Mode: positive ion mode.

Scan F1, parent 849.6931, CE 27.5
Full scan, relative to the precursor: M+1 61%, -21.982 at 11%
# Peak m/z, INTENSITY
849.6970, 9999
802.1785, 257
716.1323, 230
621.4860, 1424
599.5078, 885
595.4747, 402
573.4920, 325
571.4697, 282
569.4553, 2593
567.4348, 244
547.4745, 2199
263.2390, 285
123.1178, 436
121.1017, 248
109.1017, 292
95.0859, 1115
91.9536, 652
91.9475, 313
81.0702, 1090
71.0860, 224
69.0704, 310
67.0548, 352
Best ion formula, uncertain: C53H94NaO6+. Eluted at 1189 s.
Peak formulas, by exact mass: 849.6970 precursor; 621.4860 C39H66NaO4+; 573.4920 C37H65O4+; 263.2390 C18H31O+; 123.1178 C9H15+; 121.1017 C9H13+; 109.1017 C8H13+; 95.0859 C7H11+; 81.0702 C6H9+; 71.0860 C5H11+; 69.0704 C5H9+; 67.0548 C5H7+

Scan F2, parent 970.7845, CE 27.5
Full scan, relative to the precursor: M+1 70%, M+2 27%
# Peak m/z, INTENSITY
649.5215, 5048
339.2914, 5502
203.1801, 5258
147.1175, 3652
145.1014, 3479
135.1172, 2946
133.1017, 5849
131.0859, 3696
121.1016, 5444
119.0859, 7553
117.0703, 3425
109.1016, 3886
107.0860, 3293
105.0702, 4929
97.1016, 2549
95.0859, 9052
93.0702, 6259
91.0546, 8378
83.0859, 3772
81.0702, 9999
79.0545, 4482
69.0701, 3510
Best ion formula, uncertain: C63H104NO6+. Eluted at 1186 s.
Peak formulas, by exact mass: 649.5215 C43H69O4+; 339.2914 C21H39O3+; 203.1801 C15H23+; 147.1175 C11H15+; 145.1014 C11H13+; 135.1172 C10H15+; 133.1017 C10H13+; 131.0859 C10H11+; 121.1016 C9H13+; 119.0859 C9H11+; 117.0703 C9H9+; 109.1016 C8H13+; 107.0860 C8H11+; 105.0702 C8H9+; 97.1016 C7H13+; 95.0859 C7H11+; 93.0702 C7H9+; 91.0546 C7H7+; 83.0859 C6H11+; 81.0702 C6H9+; 79.0545 C6H7+; 69.0701 C5H9+

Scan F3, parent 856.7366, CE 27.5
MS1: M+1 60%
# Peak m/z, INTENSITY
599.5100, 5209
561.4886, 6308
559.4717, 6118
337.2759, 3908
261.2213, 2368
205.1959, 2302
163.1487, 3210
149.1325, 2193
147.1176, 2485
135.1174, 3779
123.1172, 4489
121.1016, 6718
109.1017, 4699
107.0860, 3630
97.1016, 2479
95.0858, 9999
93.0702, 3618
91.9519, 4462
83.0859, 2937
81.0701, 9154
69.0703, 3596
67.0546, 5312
[M+NH4]+ of TG 51:5, C54H94O6 (rule-based lipid annotation). Eluted at 1182 s.
Peak formulas, by exact mass: 599.5100 C39H67O4+; 561.4886 C36H65O4+; 559.4717 C36H63O4+; 337.2759 C21H37O3+; 261.2213 C18H29O+; 205.1959 C15H25+; 163.1487 C12H19+; 149.1325 C11H17+; 147.1176 C11H15+; 135.1174 C10H15+; 123.1172 C9H15+; 121.1016 C9H13+; 109.1017 C8H13+; 107.0860 C8H11+; 97.1016 C7H13+; 95.0858 C7H11+; 93.0702 C7H9+; 83.0859 C6H11+; 81.0701 C6H9+; 69.0703 C5H9+; 67.0546 C5H7+

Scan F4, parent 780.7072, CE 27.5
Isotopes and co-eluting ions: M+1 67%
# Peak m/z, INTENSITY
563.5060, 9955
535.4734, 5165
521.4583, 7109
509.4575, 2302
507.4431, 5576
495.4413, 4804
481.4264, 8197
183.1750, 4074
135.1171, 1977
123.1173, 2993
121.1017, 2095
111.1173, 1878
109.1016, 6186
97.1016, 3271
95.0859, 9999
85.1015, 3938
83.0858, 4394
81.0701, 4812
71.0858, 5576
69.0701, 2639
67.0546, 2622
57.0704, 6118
[M+NH4]+ of TG 45:1, C48H90O6 (rule-based lipid annotation). Eluted at 1195 s.
Peak formulas, by exact mass: 563.5060 C36H67O4+; 535.4734 C34H63O4+; 521.4583 C33H61O4+; 509.4575 C32H61O4+; 507.4431 C32H59O4+; 495.4413 C31H59O4+; 481.4264 C30H57O4+; 183.1750 C12H23O+; 135.1171 C10H15+; 123.1173 C9H15+; 121.1017 C9H13+; 111.1173 C8H15+; 109.1016 C8H13+; 97.1016 C7H13+; 95.0859 C7H11+; 85.1015 C6H13+; 83.0858 C6H11+; 81.0701 C6H9+; 71.0858 C5H11+; 69.0701 C5H9+; 67.0546 C5H7+; 57.0704 C4H9+

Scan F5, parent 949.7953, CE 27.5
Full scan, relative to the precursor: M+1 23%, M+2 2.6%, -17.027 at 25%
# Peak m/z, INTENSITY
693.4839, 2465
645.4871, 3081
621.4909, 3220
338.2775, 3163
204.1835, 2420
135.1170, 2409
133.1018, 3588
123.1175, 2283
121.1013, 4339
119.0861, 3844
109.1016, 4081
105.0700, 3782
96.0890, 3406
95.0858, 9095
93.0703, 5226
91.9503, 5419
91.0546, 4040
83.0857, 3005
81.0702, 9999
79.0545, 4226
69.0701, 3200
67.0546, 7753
Ion formula C60H105N2O6+; adduct and structure open. Another ion of the same compound would help confirm this. Eluted at 1190 s.
Peak formulas, by exact mass: 645.4871 C38H65N2O6+; 621.4909 C41H65O4+; 135.1170 C10H15+; 133.1018 C10H13+; 123.1175 C9H15+; 121.1013 C9H13+; 119.0861 C9H11+; 109.1016 C8H13+; 105.0700 C8H9+; 95.0858 C7H11+; 93.0703 C7H9+; 91.0546 C7H7+; 83.0857 C6H11+; 81.0702 C6H9+; 79.0545 C6H7+; 69.0701 C5H9+; 67.0546 C5H7+

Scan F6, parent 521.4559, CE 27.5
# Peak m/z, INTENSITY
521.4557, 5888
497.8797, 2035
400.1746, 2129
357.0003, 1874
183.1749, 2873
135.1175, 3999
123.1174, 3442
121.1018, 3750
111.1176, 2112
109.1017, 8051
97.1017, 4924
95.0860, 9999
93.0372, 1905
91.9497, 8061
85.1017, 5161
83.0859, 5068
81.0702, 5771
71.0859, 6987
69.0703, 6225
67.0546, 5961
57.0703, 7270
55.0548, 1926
Ion formula C33H61O4+; adduct and structure open. Co-elutes with F4, which gives this ion as a fragment: possibly formed in the source. Eluted at 1193 s.
Peak formulas, by exact mass: 521.4557 precursor; 183.1749 C12H23O+; 135.1175 C10H15+; 123.1174 C9H15+; 121.1018 C9H13+; 111.1176 C8H15+; 109.1017 C8H13+; 97.1017 C7H13+; 95.0860 C7H11+; 85.1017 C6H13+; 83.0859 C6H11+; 81.0702 C6H9+; 71.0859 C5H11+; 69.0703 C5H9+; 67.0546 C5H7+; 57.0703 C4H9+; 55.0548 C4H7+

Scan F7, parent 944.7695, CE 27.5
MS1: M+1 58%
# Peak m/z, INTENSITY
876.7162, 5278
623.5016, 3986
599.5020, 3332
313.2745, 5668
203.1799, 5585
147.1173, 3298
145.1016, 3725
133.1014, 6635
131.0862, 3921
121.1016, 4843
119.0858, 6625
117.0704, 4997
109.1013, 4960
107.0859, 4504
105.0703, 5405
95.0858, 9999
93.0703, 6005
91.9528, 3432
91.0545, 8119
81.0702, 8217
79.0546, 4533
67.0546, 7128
Ion formula C61H102NO6+; adduct and structure open. Likely class: Glycerolipids. Eluted at 1196 s.
Peak formulas, by exact mass: 876.7162 C56H94NO6+ loss of C5H8; 623.5016 C41H67O4+; 599.5020 C39H67O4+; 313.2745 C19H37O3+; 203.1799 C15H23+; 147.1173 C11H15+; 145.1016 C11H13+; 133.1014 C10H13+; 131.0862 C10H11+; 121.1016 C9H13+; 119.0858 C9H11+; 117.0704 C9H9+; 109.1013 C8H13+; 107.0859 C8H11+; 105.0703 C8H9+; 95.0858 C7H11+; 93.0703 C7H9+; 91.0545 C7H7+; 81.0702 C6H9+; 79.0546 C6H7+; 67.0546 C5H7+

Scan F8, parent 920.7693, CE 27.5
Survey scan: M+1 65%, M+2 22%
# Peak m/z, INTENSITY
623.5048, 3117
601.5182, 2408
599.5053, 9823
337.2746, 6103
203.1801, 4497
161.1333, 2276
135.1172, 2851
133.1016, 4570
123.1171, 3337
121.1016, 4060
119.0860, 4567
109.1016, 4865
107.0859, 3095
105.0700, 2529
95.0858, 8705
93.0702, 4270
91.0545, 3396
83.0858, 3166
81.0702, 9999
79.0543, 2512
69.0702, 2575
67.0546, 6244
Lipid: TG 56:8 (C59H98O6, [M+NH4]+). Eluted at 1184 s.
Peak formulas, by exact mass: 623.5048 C41H67O4+; 601.5182 C39H69O4+; 599.5053 C39H67O4+; 337.2746 C21H37O3+; 203.1801 C15H23+; 161.1333 C12H17+; 135.1172 C10H15+; 133.1016 C10H13+; 123.1171 C9H15+; 121.1016 C9H13+; 119.0860 C9H11+; 109.1016 C8H13+; 107.0859 C8H11+; 105.0700 C8H9+; 95.0858 C7H11+; 93.0702 C7H9+; 91.0545 C7H7+; 83.0858 C6H11+; 81.0702 C6H9+; 79.0543 C6H7+; 69.0702 C5H9+; 67.0546 C5H7+

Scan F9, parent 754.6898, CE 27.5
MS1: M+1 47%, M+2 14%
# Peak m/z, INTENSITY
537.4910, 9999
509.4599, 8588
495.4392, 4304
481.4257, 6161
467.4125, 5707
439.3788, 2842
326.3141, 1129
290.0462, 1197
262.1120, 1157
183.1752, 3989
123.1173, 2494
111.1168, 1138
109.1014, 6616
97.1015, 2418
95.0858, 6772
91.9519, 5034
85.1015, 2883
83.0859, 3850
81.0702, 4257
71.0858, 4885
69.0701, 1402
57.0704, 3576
[M+NH4]+ of TG 43:0, C46H88O6 (rule-based lipid annotation). Eluted at 1187 s.
Peak formulas, by exact mass: 537.4910 C34H65O4+; 509.4599 C32H61O4+; 495.4392 C31H59O4+; 481.4257 C30H57O4+; 467.4125 C29H55O4+; 439.3788 C27H51O4+; 183.1752 C12H23O+; 123.1173 C9H15+; 111.1168 C8H15+; 109.1014 C8H13+; 97.1015 C7H13+; 95.0858 C7H11+; 85.1015 C6H13+; 83.0859 C6H11+; 81.0702 C6H9+; 71.0858 C5H11+; 69.0701 C5H9+; 57.0704 C4H9+

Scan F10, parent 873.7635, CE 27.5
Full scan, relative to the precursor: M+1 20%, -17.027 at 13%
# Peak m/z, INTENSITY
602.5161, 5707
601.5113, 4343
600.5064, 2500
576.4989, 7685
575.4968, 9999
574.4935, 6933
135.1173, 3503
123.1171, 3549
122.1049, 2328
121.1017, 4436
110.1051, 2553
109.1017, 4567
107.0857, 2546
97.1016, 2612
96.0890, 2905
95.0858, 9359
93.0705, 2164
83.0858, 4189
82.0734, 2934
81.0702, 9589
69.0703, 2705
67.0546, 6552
Ion formula C54H101N2O6+; adduct and structure open. Another ion of the same compound would help confirm this. Eluted at 1189 s.
Peak formulas, by exact mass: 602.5161 C38H68NO4+; 576.4989 C36H66NO4+; 575.4968 C32H67N2O6+; 135.1173 C10H15+; 123.1171 C9H15+; 121.1017 C9H13+; 109.1017 C8H13+; 107.0857 C8H11+; 97.1016 C7H13+; 95.0858 C7H11+; 93.0705 C7H9+; 83.0858 C6H11+; 81.0702 C6H9+; 69.0703 C5H9+; 67.0546 C5H7+

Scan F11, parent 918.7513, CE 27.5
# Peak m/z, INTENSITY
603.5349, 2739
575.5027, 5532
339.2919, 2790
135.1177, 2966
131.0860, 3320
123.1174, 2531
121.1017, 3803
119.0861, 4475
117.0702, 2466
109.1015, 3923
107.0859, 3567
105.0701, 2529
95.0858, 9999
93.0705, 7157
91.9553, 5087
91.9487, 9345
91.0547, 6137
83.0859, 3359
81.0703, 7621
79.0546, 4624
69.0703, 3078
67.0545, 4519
Ion formula C57H101NNaO6+; adduct and structure open. Another ion of the same compound would help confirm this. Eluted at 1193 s.
Peak formulas, by exact mass: 339.2919 C21H39O3+; 135.1177 C10H15+; 131.0860 C10H11+; 123.1174 C9H15+; 121.1017 C9H13+; 119.0861 C9H11+; 117.0702 C9H9+; 109.1015 C8H13+; 107.0859 C8H11+; 105.0701 C8H9+; 95.0858 C7H11+; 93.0705 C7H9+; 91.0547 C7H7+; 83.0859 C6H11+; 81.0703 C6H9+; 79.0546 C6H7+; 69.0703 C5H9+; 67.0545 C5H7+

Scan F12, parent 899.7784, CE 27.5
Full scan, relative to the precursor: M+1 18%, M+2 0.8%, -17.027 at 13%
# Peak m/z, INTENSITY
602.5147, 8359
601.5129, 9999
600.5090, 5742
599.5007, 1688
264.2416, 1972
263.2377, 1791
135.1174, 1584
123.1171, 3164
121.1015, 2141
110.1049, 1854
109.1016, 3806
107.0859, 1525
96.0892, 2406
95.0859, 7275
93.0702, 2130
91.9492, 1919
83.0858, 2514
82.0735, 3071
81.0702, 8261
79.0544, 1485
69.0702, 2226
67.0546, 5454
Ion formula C56H103N2O6+; adduct and structure open. Another ion of the same compound would help confirm this. Eluted at 1195 s.
Peak formulas, by exact mass: 602.5147 C38H68NO4+; 601.5129 C34H69N2O6+; 263.2377 C18H31O+; 135.1174 C10H15+; 123.1171 C9H15+; 121.1015 C9H13+; 109.1016 C8H13+; 107.0859 C8H11+; 95.0859 C7H11+; 93.0702 C7H9+; 83.0858 C6H11+; 81.0702 C6H9+; 79.0544 C6H7+; 69.0702 C5H9+; 67.0546 C5H7+

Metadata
MS platform: Thermo Q Exactive Orbitrap
Run type: pooled QC
Sample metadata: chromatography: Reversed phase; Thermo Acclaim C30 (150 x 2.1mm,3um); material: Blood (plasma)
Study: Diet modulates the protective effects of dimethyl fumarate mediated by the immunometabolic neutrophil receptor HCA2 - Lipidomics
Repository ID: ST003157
